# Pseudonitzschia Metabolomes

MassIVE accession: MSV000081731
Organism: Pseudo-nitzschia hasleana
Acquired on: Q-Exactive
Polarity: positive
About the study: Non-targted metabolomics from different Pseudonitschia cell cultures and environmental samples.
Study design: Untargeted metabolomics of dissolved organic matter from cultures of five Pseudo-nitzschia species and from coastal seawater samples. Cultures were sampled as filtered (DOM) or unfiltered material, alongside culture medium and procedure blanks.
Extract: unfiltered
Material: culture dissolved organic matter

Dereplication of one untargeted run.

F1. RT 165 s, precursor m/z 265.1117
strong (>30%): 122.0714 [C6H8N3+] 123.0792 [C6H9N3+•] 265.1130 [C12H17N4OS+ precursor]
medium (5-30%): 220.0907 [C11H14N3S+] 229.0991 237.1173 [C11H17N4S+] 247.1100 247.1454 248.0920
weak (<5%): 191.1297 [C10H15N4+]
Composition C12H17N4OS+; not identified further. (p = 0.93)

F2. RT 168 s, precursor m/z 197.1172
strong (>30%): 107.0856 [C8H11+] 133.1013 [C10H13+] 135.1169 [C10H15+] 161.0963 [C11H13O+] 179.1068 [C11H15O2+] 197.1170 [C11H17O3+ precursor]
medium (5-30%): 93.0700 [C7H9+] 95.0492 [C6H7O+] 105.0701 [C8H9+] 138.0662
Neutral formula C11H16O3 ([M+H]+); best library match Loliolide, SMILES C1(C)(C)CC(O)CC2(C)OC(=O)C=C12.

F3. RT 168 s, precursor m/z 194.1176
strong (>30%): 135.0442 [C8H7O2+] 194.1178 [C11H16NO2+ precursor]
medium (5-30%): 95.0492 [C6H7O+] 120.0445 [C7H6NO+] 176.0702
weak (<5%): 107.0493 [C7H7O+] 162.0550 166.0499 176.1070 [C11H14NO+]
Composition C11H16NO2+; not identified further. (p = 1.00).
Ranked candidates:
isoproterenol, CC(C)NCC(O)c1ccc(O)c(O)c1 as [M+H-H2O]+: 14%
2-phenyl-2-(propan-2-ylamino)acetic acid, CC(C)NC(C(=O)O)c1ccccc1 as [M+H]+: 6%
(4-carboxyphenyl)methyl-trimethylazanium, C[N+](C)(C)Cc1ccc(C(=O)O)cc1 as [M]+: 5%
2-phenyl-2-(propylamino)acetic acid, CCCNC(C(=O)O)c1ccccc1 as [M+H]+: 4%
not listed: 71%

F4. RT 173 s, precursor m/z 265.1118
strong (>30%): 122.0714 [C6H8N3+] 123.0792 [C6H9N3+•] 265.1121 [C12H17N4OS+ precursor]
medium (5-30%): 81.0449 [C4H5N2+] 120.0810 [C8H10N+] 220.0909 [C11H14N3S+] 237.1172 [C11H17N4S+]
weak (<5%): 191.1300 [C10H15N4+] 247.1068 247.1455
Composition C12H17N4OS+; not identified further. (p = 0.93)

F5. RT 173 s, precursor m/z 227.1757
strong (>30%): 100.1122 [C6H14N+] 209.1651 [C12H21N2O+] 227.1756 [C12H23N2O2+ precursor]
Composition C12H23N2O2+; not identified further. (p = 1.00)

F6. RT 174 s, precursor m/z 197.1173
strong (>30%): 107.0856 [C8H11+] 133.1013 [C10H13+] 135.1169 [C10H15+] 161.0963 [C11H13O+] 179.1068 [C11H15O2+] 197.1168 [C11H17O3+ precursor]
medium (5-30%): 93.0700 [C7H9+] 95.0492 [C6H7O+] 109.0649 [C7H9O+] 138.0662
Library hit: Loliolide; C11H16O3; [M+H]+; CC1(C)CC(O)CC2(C)OC(=O)C=C12.

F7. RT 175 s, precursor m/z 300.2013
strong (>30%): 89.0598 [C4H9O2+ (piece *CCOCCO)] 133.0861 [C6H13O3+ (piece *CCOCCOCCO)] 283.1749 [C12H27O7+]
medium (5-30%): 177.1124
weak (<5%): 239.1497 [C10H23O6+ (piece *OCCOCCOCCOCCOCCO)] 282.0965
Hexaethylene glycol, OCCOCCOCCOCCOCCOCCO; C12H26O7, [M+NH4]+. No standard was run. Class: Organooxygen compounds. (p = 0.95).
Ranked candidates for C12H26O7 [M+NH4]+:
Hexaethylene glycol, OCCOCCOCCOCCOCCOCCO: 95%
not listed: 5%

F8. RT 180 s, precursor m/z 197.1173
strong (>30%): 107.0856 [C8H11+] 133.1013 [C10H13+] 135.1169 [C10H15+] 179.1068 [C11H15O2+] 197.1164 [C11H17O3+ precursor]
medium (5-30%): 93.0700 [C7H9+] 95.0492 [C6H7O+] 109.0649 [C7H9O+] 137.0600 [C8H9O2+] 161.0964 [C11H13O+]
[M+H]+, C11H16O3, CC1(C)CC(O)CC2(C)OC(=O)C=C12, Loliolide [level 2]

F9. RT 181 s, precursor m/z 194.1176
strong (>30%): 135.0441 [C8H7O2+] 194.1177 [C11H16NO2+ precursor]
medium (5-30%): 176.0705
weak (<5%): 107.0493 [C7H7O+] 134.0600 [C8H8NO+] 166.0504 176.1071 [C11H14NO+]
Composition C11H16NO2+; not identified further. (p = 1.00)

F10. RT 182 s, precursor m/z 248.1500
strong (>30%): 88.0758 [C4H10NO+] 106.0864 [C4H12NO2+] 216.1234 [C10H18NO4+] 248.1483 [C11H22NO5+ precursor]
medium (5-30%): 111.0441 [C6H7O2+] 115.0755 [C6H11O2+] 129.0547 [C6H9O3+] 155.0704 [C8H11O3+] 187.0967 [C9H15O4+] 198.1125 [C10H16NO3+]
Ion C11H22NO5+, likely [M+H]+ of C11H21NO5; structure open. (p = 1.00).
Ranked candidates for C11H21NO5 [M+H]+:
7-[bis(2-hydroxyethyl)amino]-7-oxoheptanoic acid, O=C(O)CCCCCC(=O)N(CCO)CCO: 8%
O=C(O)CCCCCC(=O)OCCNCCO (in silico): 6%
not listed: 86%

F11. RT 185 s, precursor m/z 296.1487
strong (>30%): 296.1493 [C15H22NO5+ precursor]
medium (5-30%): 132.0810 [C9H10N+] 149.0961 [C10H13O+] 165.0912 [C10H13O2+] 191.1073 [C12H15O2+] 192.1025 [C11H14NO2+] 208.1332 [C12H18NO2+] 238.1072 [C12H16NO4+] 250.1441 [C14H20NO3+] 278.1393 [C15H20NO4+]
Ion C15H22NO5+, likely [M+H]+ of C15H21NO5; structure open. (p = 0.89)

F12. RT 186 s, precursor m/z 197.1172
strong (>30%): 107.0856 [C8H11+] 133.1013 [C10H13+] 135.1169 [C10H15+] 161.0963 [C11H13O+] 179.1068 [C11H15O2+] 197.1170 [C11H17O3+ precursor]
medium (5-30%): 93.0700 [C7H9+] 95.0492 [C6H7O+] 109.0649 [C7H9O+] 141.0546
[M+H]+ of Loliolide (C11H16O3); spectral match. CC1(C)CC(O)CC2(C)OC(=O)C=C12. (Organoheterocyclic compounds / Benzofurans)

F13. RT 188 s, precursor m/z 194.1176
strong (>30%): 135.0441 [C8H7O2+] 194.1176 [C11H16NO2+ precursor]
weak (<5%): 107.0495 [C7H7O+] 176.0699 176.1064 [C11H14NO+]
Composition C11H16NO2+; not identified further. (p = 1.00)

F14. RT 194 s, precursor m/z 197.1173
strong (>30%): 107.0856 [C8H11+] 133.1012 [C10H13+] 135.1169 [C10H15+] 179.1068 [C11H15O2+] 197.1170 [C11H17O3+ precursor]
medium (5-30%): 93.0700 [C7H9+] 95.0492 [C6H7O+] 137.0961 [C9H13O+] 141.0547 161.0963 [C11H13O+]
[M+H]+, C11H16O3, CC1(C)CC(O)CC2(C)OC(=O)C=C12, Loliolide [level 2]

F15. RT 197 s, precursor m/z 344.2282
strong (>30%): 89.0598 [C4H9O2+ (piece *CCOCCO)] 133.0860 [C6H13O3+ (piece *CCOCCOCCO)] 327.2013 [C14H31O8+]
medium (5-30%): 177.1123 [C8H17O4+ (piece *CCOCCOCCOCCO)]
weak (<5%): 283.1749 [C12H27O7+ (piece *OCCOCCOCCOCCOCCOCCO)]
heptaethylene glycol, OCCOCCOCCOCCOCCOCCOCCO; C14H30O8, [M+NH4]+. No standard was run. Class: Organooxygen compounds. (p = 0.96).
Ranked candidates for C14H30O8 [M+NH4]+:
heptaethylene glycol, OCCOCCOCCOCCOCCOCCOCCO: 96%
not listed: 4%

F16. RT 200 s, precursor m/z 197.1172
strong (>30%): 107.0856 [C8H11+] 133.1013 [C10H13+] 135.1169 [C10H15+] 161.0963 [C11H13O+] 179.1068 [C11H15O2+] 197.1171 [C11H17O3+ precursor]
medium (5-30%): 93.0700 [C7H9+] 95.0493 [C6H7O+] 105.0700 [C8H9+] 138.0663
Loliolide, C11H16O3, [M+H]+, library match (level 2). SMILES OC1CC(C)(C)C2=CC(=O)OC2(C)C1

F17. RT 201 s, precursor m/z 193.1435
strong (>30%): 117.0547 117.0910 [C6H13O2+]
medium (5-30%): 99.0806 [C6H11O+] 105.0698 [C8H9+] 119.0856 133.0648 147.0805 151.0751 175.0752 193.1430 [C9H21O4+ precursor]
Ion C9H21O4+, likely [M+H]+ of C9H20O4; structure open. (p = 0.94)

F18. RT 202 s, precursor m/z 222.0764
strong (>30%): 176.0707 [C10H10NO2+] 204.0656 [C11H10NO3+] 222.0764 [C11H12NO4+ precursor]
medium (5-30%): 131.0491 [C9H7O+] 148.0757 [C9H10NO+] 158.0601 [C10H8NO+] 159.0443 204.1004
weak (<5%): 121.0647 [C8H9O+]
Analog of (2-oxo-2,3-dihydro-1H-indol-3-yl)acetic acid (O=C(O)CC1C(O)=Nc2ccccc21); mass difference +30.0106, +CH2O. Formula C11H11NO4, [M+H]+. The link is tentative.

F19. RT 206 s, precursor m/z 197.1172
strong (>30%): 107.0856 [C8H11+] 133.1013 [C10H13+] 135.1169 [C10H15+] 161.0963 [C11H13O+] 165.0661 179.1067 [C11H15O2+] 197.1169 [C11H17O3+ precursor]
medium (5-30%): 95.0492 [C6H7O+] 137.0716 141.0547
Level 2: Loliolide | C11H16O3 | [M+H]+ | C1(O)CC(C)(C)C2=CC(=O)OC2(C)C1. Compound class: Organoheterocyclic compounds > Benzofurans.

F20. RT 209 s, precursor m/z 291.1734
strong (>30%): 84.0810 [C5H10N+] 132.0843 [C6H14NS+]
medium (5-30%): 291.1735 [C13H27N2O3S+ precursor]
Ion C13H27N2O3S+, likely [M+H]+ of C13H26N2O3S; structure open. (p = 0.99)

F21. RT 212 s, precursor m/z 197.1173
strong (>30%): 95.0492 [C6H7O+] 107.0856 [C8H11+] 133.1013 [C10H13+] 135.1170 [C10H15+] 179.1068 [C11H15O2+] 197.1170 [C11H17O3+ precursor]
medium (5-30%): 137.0599 [C8H9O2+] 137.0962 [C9H13O+] 141.0547 161.0963 [C11H13O+]
[M+H]+ of Loliolide (C11H16O3); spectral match. CC1(C)CC(O)CC2(C)OC(=O)C=C12

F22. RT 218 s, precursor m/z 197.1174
strong (>30%): 107.0856 [C8H11+] 133.1012 [C10H13+] 135.1169 [C10H15+] 161.0963 [C11H13O+] 179.1068 [C11H15O2+] 197.1171 [C11H17O3+ precursor]
medium (5-30%): 93.0700 [C7H9+] 95.0492 [C6H7O+] 137.0963 [C9H13O+] 145.0518
Neutral formula C11H16O3 ([M+H]+); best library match Loliolide, SMILES CC1(C)CC(O)CC2(C)OC(=O)C=C12. Compound class: Benzofurans.

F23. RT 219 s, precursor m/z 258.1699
strong (>30%): 85.0285 [C4H5O2+] 258.1698 [C13H24NO4+ precursor]
medium (5-30%): 199.0965 [C10H15O4+]
weak (<5%): 136.0757 [C8H10NO+] 241.1075
acylcarnitine; CAR 6:1; C13H23NO4; [M+H]+. Double-bond position and branching are not determined.

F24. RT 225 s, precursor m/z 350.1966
strong (>30%): 350.1967 [C19H28NO5+ precursor]
medium (5-30%): 124.0758 [C7H10NO+] 290.1750 [C17H24NO3+]
weak (<5%): 86.0965 [C5H12N+] 93.0701 [C7H9+] 120.0809 [C8H10N+] 131.0859 [C10H11+] 233.1656 288.1960 [C18H26NO2+] 332.1158
Tentative composition C19H28NO5+. (p = 0.86)

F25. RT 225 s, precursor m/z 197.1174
strong (>30%): 107.0856 [C8H11+] 133.1013 [C10H13+] 135.1169 [C10H15+] 161.0963 [C11H13O+] 179.1068 [C11H15O2+] 197.1170 [C11H17O3+ precursor]
medium (5-30%): 93.0700 [C7H9+] 95.0492 [C6H7O+] 105.0700 [C8H9+] 137.0963 [C9H13O+]
Neutral formula C11H16O3 ([M+H]+); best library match Loliolide, SMILES CC1(C)CC(O)CC2(C)OC(=O)C=C12. Belongs to Organoheterocyclic compounds / Benzofurans.

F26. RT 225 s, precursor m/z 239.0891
strong (>30%): 193.0842 [C9H14NaO3+] 239.0890 [C10H16NaO5+ precursor]
medium (5-30%): 105.0699 [C8H9+] 147.0807 [C10H11O+] 151.0756 [C9H11O2+] 161.0600 [C10H9O2+] 161.0960 179.1061 181.0857 [C10H13O3+] 221.0793 [C10H14NaO4+]
Ion C10H16NaO5+, likely [M+Na]+ of C10H16O5; structure open. (p = 0.90)

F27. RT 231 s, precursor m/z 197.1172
strong (>30%): 107.0856 [C8H11+] 133.1012 [C10H13+] 135.1169 [C10H15+] 161.0963 [C11H13O+] 179.1068 [C11H15O2+] 197.1171 [C11H17O3+ precursor]
medium (5-30%): 93.0699 [C7H9+] 95.0492 [C6H7O+] 137.0599 [C8H9O2+] 137.0961 [C9H13O+]
Loliolide, C11H16O3, [M+H]+, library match (level 2). SMILES CC1(C)CC(O)CC2(C)OC(=O)C=C12. Class: Organoheterocyclic compounds > Benzofurans.

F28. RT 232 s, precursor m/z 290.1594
strong (>30%): 169.0861 [C9H13O3+]
medium (5-30%): 101.0598 [C5H9O2+] 109.0649 [C7H9O+] 111.0441 [C6H7O2+] 127.0754 [C7H11O2+] 138.0789 139.1118 [C9H15O+] 167.1069 [C10H15O2+] 227.1280 [C12H19O4+] 273.1331 [C13H21O6+]
Ion C13H24NO6+, likely [M+NH4]+ of C13H20O6; structure open. (p = 0.92).
Ranked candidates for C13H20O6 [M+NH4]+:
6,8-dioxotridecanedioic acid, O=C(O)CCCCC(=O)CC(=O)CCCCC(=O)O: 5%
CCC1CC(=O)OC(C)CC(=O)OC(C)CC(=O)O1: 3%
CC(C)(CC(=O)CC(=O)CC(C)(C)C(=O)O)C(=O)O (in silico): 3%
not listed: 89%

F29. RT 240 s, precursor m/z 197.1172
strong (>30%): 107.0856 [C8H11+] 133.1013 [C10H13+] 135.1169 [C10H15+] 161.0963 [C11H13O+] 179.1068 [C11H15O2+] 197.1172 [C11H17O3+ precursor]
medium (5-30%): 93.0700 [C7H9+] 95.0492 [C6H7O+] 137.0599 [C8H9O2+] 137.0962 [C9H13O+]
Neutral formula C11H16O3 ([M+H]+); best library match Loliolide, SMILES CC1(C)CC(O)CC2(C)OC(=O)C=C12.

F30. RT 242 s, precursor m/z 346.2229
strong (>30%): 102.0550 [C4H8NO2+] 346.2248 [C17H32NO6+ precursor]
medium (5-30%): 120.0656 [C4H10NO3+] 328.2125 [C17H30NO5+]
weak (<5%): 81.0701 [C6H9+] 93.0700 [C7H9+] 95.0855 [C7H11+] 105.0701 [C8H9+] 147.1171 [C11H15+] 209.1172
Ion C17H32NO6+, likely [M+H]+ of C17H31NO6; structure open. (p = 0.75)
